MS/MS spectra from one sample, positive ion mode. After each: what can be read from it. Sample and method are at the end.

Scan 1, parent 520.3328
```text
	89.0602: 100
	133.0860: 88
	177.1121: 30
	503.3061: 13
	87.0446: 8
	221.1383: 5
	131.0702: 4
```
[M+NH4]+ of undecaethylene glycol (C22H46O12); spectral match. OCCOCCOCCOCCOCCOCCOCCOCCOCCOCCOCCO. Retention 4.1 min.
Peak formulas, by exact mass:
  503.3061 C22H47O12+
  221.1383 C10H21O5+ from *CCOCCOCCOCCOCCO
  177.1121 C8H17O4+ from *CCOCCOCCOCCO
  133.0860 C6H13O3+ from *CCOCCOCCO
  131.0702 C6H11O3+
  89.0602 C4H9O2+ from *CCOCCO
  87.0446 C4H7O2+

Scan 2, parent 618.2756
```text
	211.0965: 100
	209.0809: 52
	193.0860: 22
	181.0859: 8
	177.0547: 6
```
Ion C28H44NO14+, likely [M+NH4]+ of C28H40O14; structure open. Class: Lignan glycosides. (p = 1.00). Retention 4.2 min.
Peak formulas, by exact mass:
  211.0965 C11H15O4+
  209.0809 C11H13O4+
  193.0860 C11H13O3+
  181.0859 C10H13O3+
  177.0547 C10H9O3+
Possible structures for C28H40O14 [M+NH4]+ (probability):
  COc1cc(C(OC2OC(CO)C(O)C(O)C2O)C(CO)Oc2c(OC)cc(CCCO)cc2OC)cc(OC)c1O (in silico) 6%
  COc1cc(CCCO)cc(OC)c1OC(CO)C(O)c1cc(OC)c(OC2OC(CO)C(O)C(O)C2O)c(OC)c1 (in silico) 4%
  COc1cc(C(O)C(COC2OC(CO)C(O)C(O)C2O)Oc2c(OC)cc(CCCO)cc2OC)cc(OC)c1O (in silico) 3%
  something else 87%

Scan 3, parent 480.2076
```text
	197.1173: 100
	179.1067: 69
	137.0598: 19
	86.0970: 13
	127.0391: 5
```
The ion is C20H34NO12+. (p = 0.99). Retention 4.3 min.
Peak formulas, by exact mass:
  197.1173 C11H17O3+
  179.1067 C11H15O2+
  137.0598 C8H9O2+
  127.0391 C6H7O3+

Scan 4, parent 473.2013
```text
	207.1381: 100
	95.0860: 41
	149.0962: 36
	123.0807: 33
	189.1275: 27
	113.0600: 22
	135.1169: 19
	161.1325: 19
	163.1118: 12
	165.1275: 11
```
The ion is C22H33O11+. (p = 0.99). Retention 4.4 min.
Peak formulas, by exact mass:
  207.1381 C13H19O2+
  189.1275 C13H17O+
  165.1275 C11H17O+
  163.1118 C11H15O+
  161.1325 C12H17+
  149.0962 C10H13O+
  135.1169 C10H15+
  123.0807 C8H11O+
  113.0600 C6H9O2+
  95.0860 C7H11+

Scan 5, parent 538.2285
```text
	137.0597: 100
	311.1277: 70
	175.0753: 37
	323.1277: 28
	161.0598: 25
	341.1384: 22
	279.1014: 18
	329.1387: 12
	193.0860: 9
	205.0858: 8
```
Formula C26H32O11, ion [M+NH4]+. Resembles Dehydrodiconiferyl alcohol 4-O-beta-D-glucopyranoside (OCC1c2cc(C=CCO)cc(OC)c2OC1c1ccc(OC2OC(CO)C(O)C(O)C2O)c(OC)c1) but not peak for peak; possibly an isomer. Retention 4.4 min.
Peak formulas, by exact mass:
  341.1384 C20H21O5+
  329.1387 C19H21O5+
  311.1277 C19H19O4+
  279.1014 C18H15O3+
  205.0858 C12H13O3+
  193.0860 C11H13O3+
  175.0753 C11H11O2+
  161.0598 C10H9O2+
  137.0597 C8H9O2+

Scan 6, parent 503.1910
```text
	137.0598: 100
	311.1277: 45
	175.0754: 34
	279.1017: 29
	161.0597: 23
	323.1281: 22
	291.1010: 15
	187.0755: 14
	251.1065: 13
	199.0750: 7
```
The ion is C26H31O10+. (p = 1.00). Retention 4.4 min.
Peak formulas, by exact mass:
  323.1281 C20H19O4+
  311.1277 C19H19O4+
  279.1017 C18H15O3+
  251.1065 C17H15O2+
  199.0750 C13H11O2+
  187.0755 C12H11O2+
  175.0754 C11H11O2+
  161.0597 C10H9O2+
  137.0598 C8H9O2+

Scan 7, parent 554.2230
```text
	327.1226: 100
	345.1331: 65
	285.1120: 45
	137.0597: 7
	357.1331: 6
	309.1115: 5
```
Ion C26H36NO12+, likely [M+NH4]+ of C26H32O12; structure open. Class: 2-arylbenzofuran flavonoids. (p = 1.00). Retention 4.5 min.
Peak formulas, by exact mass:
  357.1331 C20H21O6+
  345.1331 C19H21O6+
  327.1226 C19H19O5+
  285.1120 C17H17O4+
  137.0597 C8H9O2+

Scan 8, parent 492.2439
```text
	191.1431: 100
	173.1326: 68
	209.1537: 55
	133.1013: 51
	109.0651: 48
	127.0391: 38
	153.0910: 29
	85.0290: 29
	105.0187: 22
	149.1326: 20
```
Ion C22H38NO11+, likely [M+NH4]+ of C22H34O11; structure open. (p = 0.97). Retention 4.5 min.
Peak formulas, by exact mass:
  209.1537 C13H21O2+
  191.1431 C13H19O+
  173.1326 C13H17+
  153.0910 C9H13O2+
  149.1326 C11H17+
  133.1013 C10H13+
  127.0391 C6H7O3+
  109.0651 C7H9O+
  105.0187 C3H5O4+
  85.0290 C4H5O2+

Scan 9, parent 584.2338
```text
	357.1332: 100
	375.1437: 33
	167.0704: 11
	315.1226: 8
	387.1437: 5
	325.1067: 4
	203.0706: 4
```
Ion C27H38NO13+, likely [M+NH4]+ of C27H34O13; structure open. (p = 0.99). Retention 4.5 min.
Peak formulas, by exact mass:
  387.1437 C21H23O7+
  375.1437 C20H23O7+
  357.1332 C20H21O6+
  315.1226 C18H19O5+
  203.0706 C12H11O3+
  167.0704 C9H11O3+

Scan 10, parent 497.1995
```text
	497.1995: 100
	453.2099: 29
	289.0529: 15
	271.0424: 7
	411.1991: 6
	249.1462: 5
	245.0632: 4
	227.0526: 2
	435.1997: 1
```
Ion C22H34NaO11+, likely [M+Na]+ of C22H34O11; structure open. (p = 0.95). Retention 4.5 min.
Peak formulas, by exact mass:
  497.1995 precursor
  453.2099 C21H34NaO9+
  435.1997 C21H32NaO8+
  411.1991 C19H32NaO8+
  289.0529 C9H14NaO9+
  271.0424 C9H12NaO8+
  249.1462 C13H22NaO3+
  245.0632 C8H14NaO7+
  227.0526 C8H12NaO6+

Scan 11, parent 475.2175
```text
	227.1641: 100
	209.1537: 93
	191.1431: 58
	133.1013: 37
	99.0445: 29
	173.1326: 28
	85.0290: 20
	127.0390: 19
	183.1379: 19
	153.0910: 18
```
Ion C22H35O11+, likely [M+H]+ of C22H34O11; structure open. (p = 0.80). Retention 4.5 min.
Peak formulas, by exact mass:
  227.1641 C13H23O3+
  209.1537 C13H21O2+
  191.1431 C13H19O+
  183.1379 C11H19O2+
  173.1326 C13H17+
  153.0910 C9H13O2+
  133.1013 C10H13+
  127.0390 C6H7O3+
  99.0445 C5H7O2+
  85.0290 C4H5O2+

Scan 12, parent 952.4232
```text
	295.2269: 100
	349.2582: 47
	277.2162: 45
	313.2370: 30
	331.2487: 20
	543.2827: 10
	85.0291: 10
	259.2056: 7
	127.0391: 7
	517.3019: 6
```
Unknown. Retention 4.7 min.

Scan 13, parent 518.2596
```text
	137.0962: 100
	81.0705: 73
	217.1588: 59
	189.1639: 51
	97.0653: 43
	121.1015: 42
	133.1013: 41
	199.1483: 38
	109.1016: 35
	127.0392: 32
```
Ion C24H40NO11+, likely [M+NH4]+ of C24H36O11; structure open. (p = 1.00). Retention 4.7 min.
Peak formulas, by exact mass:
  217.1588 C15H21O+
  199.1483 C15H19+
  189.1639 C14H21+
  137.0962 C9H13O+
  133.1013 C10H13+
  127.0392 C6H7O3+
  121.1015 C9H13+
  109.1016 C8H13+
  97.0653 C6H9O+
  81.0705 C6H9+

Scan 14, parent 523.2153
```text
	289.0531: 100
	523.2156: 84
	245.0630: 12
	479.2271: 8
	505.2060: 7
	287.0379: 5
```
Ion C24H36NaO11+, likely [M+Na]+ of C24H36O11; structure open. (p = 0.98). Retention 4.7 min.
Peak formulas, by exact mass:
  523.2156 precursor
  505.2060 C24H34NaO10+
  479.2271 C23H36NaO9+
  289.0531 C9H14NaO9+
  287.0379 C9H12NaO9+
  245.0630 C8H14NaO7+

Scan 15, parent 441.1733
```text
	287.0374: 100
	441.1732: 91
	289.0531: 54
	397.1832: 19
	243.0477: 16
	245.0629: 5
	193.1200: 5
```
Ion C19H30NaO10+, likely [M+Na]+ of C19H30O10; structure open. (p = 0.99). Retention 4.7 min.
Peak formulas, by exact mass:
  441.1732 precursor
  397.1832 C18H30NaO8+
  289.0531 C9H14NaO9+
  287.0374 C9H12NaO9+
  245.0629 C8H14NaO7+
  243.0477 C8H12NaO7+
  193.1200 C10H18NaO2+

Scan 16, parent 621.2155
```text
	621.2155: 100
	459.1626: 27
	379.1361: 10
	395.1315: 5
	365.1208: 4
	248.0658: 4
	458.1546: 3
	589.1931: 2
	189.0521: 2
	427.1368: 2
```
Ion C28H38NaO14+, likely [M+Na]+ of C28H38O14; structure open. Class: Lignan glycosides. (p = 0.99). Retention 4.7 min.
Peak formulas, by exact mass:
  621.2155 precursor
  459.1626 C22H28NaO9+
  458.1546 C22H27NaO9+•
  427.1368 C21H24NaO8+
  395.1315 C17H24NaO9+
  379.1361 C17H24NaO8+
  365.1208 C16H22NaO8+
  248.0658 C11H13NaO5+•
  189.0521 C9H10NaO3+

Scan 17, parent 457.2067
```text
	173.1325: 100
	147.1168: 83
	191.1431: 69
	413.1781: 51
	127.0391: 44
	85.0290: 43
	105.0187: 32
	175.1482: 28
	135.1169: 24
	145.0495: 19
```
The ion is C22H33O10+. (p = 0.94). Retention 4.7 min.
Peak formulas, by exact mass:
  191.1431 C13H19O+
  175.1482 C13H19+
  173.1325 C13H17+
  147.1168 C11H15+
  145.0495 C6H9O4+
  135.1169 C10H15+
  127.0391 C6H7O3+
  105.0187 C3H5O4+
  85.0290 C4H5O2+

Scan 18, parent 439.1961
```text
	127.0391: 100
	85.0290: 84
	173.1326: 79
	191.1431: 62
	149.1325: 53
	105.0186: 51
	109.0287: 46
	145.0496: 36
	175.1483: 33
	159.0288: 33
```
The ion is C22H31O9+. (p = 0.99). Retention 4.7 min.
Peak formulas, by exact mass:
  191.1431 C13H19O+
  175.1483 C13H19+
  173.1326 C13H17+
  159.0288 C6H7O5+
  149.1325 C11H17+
  145.0496 C6H9O4+
  127.0391 C6H7O3+
  109.0287 C6H5O2+
  105.0186 C3H5O4+
  85.0290 C4H5O2+

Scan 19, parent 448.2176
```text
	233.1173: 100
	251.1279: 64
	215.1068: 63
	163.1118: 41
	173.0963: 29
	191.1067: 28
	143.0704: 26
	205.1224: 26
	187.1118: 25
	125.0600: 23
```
Ion C20H34NO10+, likely [M+NH4]+ of C20H30O10; structure open. (p = 0.98). Retention 4.8 min.
Peak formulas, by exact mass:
  251.1279 C14H19O4+
  233.1173 C14H17O3+
  215.1068 C14H15O2+
  205.1224 C13H17O2+
  191.1067 C12H15O2+
  187.1118 C13H15O+
  173.0963 C12H13O+
  163.1118 C11H15O+
  143.0704 C7H11O3+
  125.0600 C7H9O2+
Possible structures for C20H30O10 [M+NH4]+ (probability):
  CC(C=CC(=O)O)=CC=CCC(OC1OC(CO)C(O)C(O)C1O)C(C)CC(=O)O 41%
  something else 59%

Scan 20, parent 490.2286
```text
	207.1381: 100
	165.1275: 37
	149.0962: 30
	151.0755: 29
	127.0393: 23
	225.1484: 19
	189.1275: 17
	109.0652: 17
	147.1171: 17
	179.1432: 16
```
Ion C22H36NO11+, likely [M+NH4]+ of C22H32O11; structure open. (p = 0.98). Retention 4.8 min.
Peak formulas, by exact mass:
  225.1484 C13H21O3+
  207.1381 C13H19O2+
  189.1275 C13H17O+
  179.1432 C12H19O+
  165.1275 C11H17O+
  151.0755 C9H11O2+
  149.0962 C10H13O+
  147.1171 C11H15+
  127.0393 C6H7O3+
  109.0652 C7H9O+

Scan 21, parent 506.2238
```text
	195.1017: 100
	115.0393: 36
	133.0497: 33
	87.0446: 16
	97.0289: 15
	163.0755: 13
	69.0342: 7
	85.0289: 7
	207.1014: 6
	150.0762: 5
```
Ion C22H36NO12+, likely [M+NH4]+ of C22H32O12; structure open. Class: Organooxygen compounds. (p = 0.98). Retention 4.8 min.
Peak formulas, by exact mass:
  207.1014 C12H15O3+
  195.1017 C11H15O3+
  163.0755 C10H11O2+
  150.0762 C5H12NO4+
  133.0497 C5H9O4+
  115.0393 C5H7O3+
  97.0289 C5H5O2+
  87.0446 C4H7O2+
  85.0289 C4H5O2+
  69.0342 C4H5O+
Possible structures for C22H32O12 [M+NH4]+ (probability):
  C=CCc1cc(OC)c(OC2OC(COC3OCC(O)(CO)C3O)C(O)C(O)C2O)c(OC)c1 (in silico) 19%
  something else 81%

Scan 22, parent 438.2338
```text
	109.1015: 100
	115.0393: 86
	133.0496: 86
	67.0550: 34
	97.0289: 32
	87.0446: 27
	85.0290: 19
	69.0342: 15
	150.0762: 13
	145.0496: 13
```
Ion C19H36NO10+, likely [M+NH4]+ of C19H32O10; structure open. Class: Fatty Acyls. (p = 0.98). Retention 4.8 min.
Peak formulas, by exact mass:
  150.0762 C5H12NO4+
  145.0496 C6H9O4+
  133.0496 C5H9O4+
  115.0393 C5H7O3+
  109.1015 C8H13+
  97.0289 C5H5O2+
  87.0446 C4H7O2+
  85.0290 C4H5O2+
  69.0342 C4H5O+
  67.0550 C5H7+
Possible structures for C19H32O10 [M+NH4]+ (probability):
  C=CC(CCC=CC)OC1OC(COC2OCC(O)C(O)C2O)C(O)C(O)C1O (in silico) 13%
  something else 87%

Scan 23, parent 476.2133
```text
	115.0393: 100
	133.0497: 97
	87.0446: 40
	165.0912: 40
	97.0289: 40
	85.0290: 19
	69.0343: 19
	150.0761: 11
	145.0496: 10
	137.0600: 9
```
Level 3: related to the [M+NH4]+ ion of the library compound, CC(C)=CCc1cc(OC2OC(COC3OCC(O)(CO)C3O)C(O)C(O)C2O)ccc1O, with -CH2 (-14.0157 Da). (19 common, 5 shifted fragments) Formula C21H30O11, [M+NH4]+. Reads as one CH2 fewer (demethylated form or lower homolog). The formula is firmer than the structure. Retention 4.8 min.
Peak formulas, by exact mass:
  165.0912 C10H13O2+
  150.0761 C5H12NO4+
  145.0496 C6H9O4+
  133.0497 C5H9O4+
  115.0393 C5H7O3+
  97.0289 C5H5O2+
  87.0446 C4H7O2+
  85.0290 C4H5O2+
  69.0343 C4H5O+

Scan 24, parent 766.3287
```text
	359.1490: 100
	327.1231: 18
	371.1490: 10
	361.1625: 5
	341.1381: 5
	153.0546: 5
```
Ion C37H52NO16+, likely [M+NH4]+ of C37H48O16; structure open. (p = 0.98). Retention 4.8 min.
Peak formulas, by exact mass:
  371.1490 C21H23O6+
  359.1490 C20H23O6+
  341.1381 C20H21O5+
  327.1231 C19H19O5+
  153.0546 C8H9O3+

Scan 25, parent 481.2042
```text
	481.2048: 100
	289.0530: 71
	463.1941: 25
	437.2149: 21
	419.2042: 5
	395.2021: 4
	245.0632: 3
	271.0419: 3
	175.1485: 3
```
Ion C22H34NaO10+, likely [M+Na]+ of C22H34O10; structure open. (p = 0.99). Retention 5.0 min.
Peak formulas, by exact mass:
  481.2048 precursor
  463.1941 C22H32NaO9+
  437.2149 C21H34NaO8+
  419.2042 C21H32NaO7+
  289.0530 C9H14NaO9+
  271.0419 C9H12NaO8+
  245.0632 C8H14NaO7+
  175.1485 C13H19+
Possible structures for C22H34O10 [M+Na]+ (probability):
  CC1=CC(O)CC(C)(C)C1C=CC(C)OC1OC(COC(=O)CC(=O)O)C(O)C(O)C1O (in silico) 10%
  CC1=C(C=CC(C)O)C(C)(C)CC(OC2OC(COC(=O)CC(=O)O)C(O)C(O)C2O)C1 (in silico) 4%
  something else 86%

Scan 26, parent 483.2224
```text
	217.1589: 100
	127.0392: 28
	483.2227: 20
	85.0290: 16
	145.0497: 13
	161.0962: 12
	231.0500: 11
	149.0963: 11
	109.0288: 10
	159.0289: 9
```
The ion is C24H35O10+. (p = 0.99). Retention 5.0 min.
Peak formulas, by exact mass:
  483.2227 precursor
  231.0500 C9H11O7+
  217.1589 C15H21O+
  161.0962 C11H13O+
  159.0289 C6H7O5+
  149.0963 C10H13O+
  145.0497 C6H9O4+
  127.0392 C6H7O3+
  109.0288 C6H5O2+
  85.0290 C4H5O2+

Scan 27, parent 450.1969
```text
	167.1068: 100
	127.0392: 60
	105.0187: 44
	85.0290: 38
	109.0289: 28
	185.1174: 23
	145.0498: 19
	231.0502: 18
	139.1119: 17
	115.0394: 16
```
Ion C19H32NO11+, likely [M+NH4]+ of C19H28O11; structure open. (p = 0.99). Retention 5.0 min.
Peak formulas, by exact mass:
  231.0502 C9H11O7+
  185.1174 C10H17O3+
  167.1068 C10H15O2+
  145.0498 C6H9O4+
  139.1119 C9H15O+
  127.0392 C6H7O3+
  115.0394 C5H7O3+
  109.0289 C6H5O2+
  105.0187 C3H5O4+
  85.0290 C4H5O2+

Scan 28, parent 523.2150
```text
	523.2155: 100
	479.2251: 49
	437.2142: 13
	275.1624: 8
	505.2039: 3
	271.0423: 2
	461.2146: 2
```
Ion C24H36NaO11+, likely [M+Na]+ of C24H36O11; structure open. (p = 0.96). Retention 5.1 min.
Peak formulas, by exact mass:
  523.2155 precursor
  505.2039 C24H34NaO10+
  479.2251 C23H36NaO9+
  461.2146 C23H34NaO8+
  437.2142 C21H34NaO8+
  275.1624 C15H24NaO3+
  271.0423 C9H12NaO8+

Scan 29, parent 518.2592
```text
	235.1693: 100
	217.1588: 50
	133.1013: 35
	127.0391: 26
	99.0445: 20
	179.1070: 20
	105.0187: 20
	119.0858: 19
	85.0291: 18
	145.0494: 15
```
Ion C24H40NO11+, likely [M+NH4]+ of C24H36O11; structure open. Class: Prenol lipids. (p = 0.98). Retention 5.2 min.
Peak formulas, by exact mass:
  235.1693 C15H23O2+
  217.1588 C15H21O+
  179.1070 C11H15O2+
  145.0494 C6H9O4+
  133.1013 C10H13+
  127.0391 C6H7O3+
  119.0858 C9H11+
  105.0187 C3H5O4+
  99.0445 C5H7O2+
  85.0291 C4H5O2+

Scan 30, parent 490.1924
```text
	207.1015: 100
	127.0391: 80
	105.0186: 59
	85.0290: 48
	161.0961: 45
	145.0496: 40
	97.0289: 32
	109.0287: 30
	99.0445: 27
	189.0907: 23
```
Ion C21H32NO12+, likely [M+NH4]+ of C21H28O12; structure open. (p = 0.98). Retention 5.3 min.
Peak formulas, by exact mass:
  207.1015 C12H15O3+
  189.0907 C12H13O2+
  161.0961 C11H13O+
  145.0496 C6H9O4+
  127.0391 C6H7O3+
  109.0287 C6H5O2+
  105.0186 C3H5O4+
  99.0445 C5H7O2+
  97.0289 C5H5O2+
  85.0290 C4H5O2+

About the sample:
Organism listed for the study: Viridiplantae
Instrument: Orbitrap Fusion
Sample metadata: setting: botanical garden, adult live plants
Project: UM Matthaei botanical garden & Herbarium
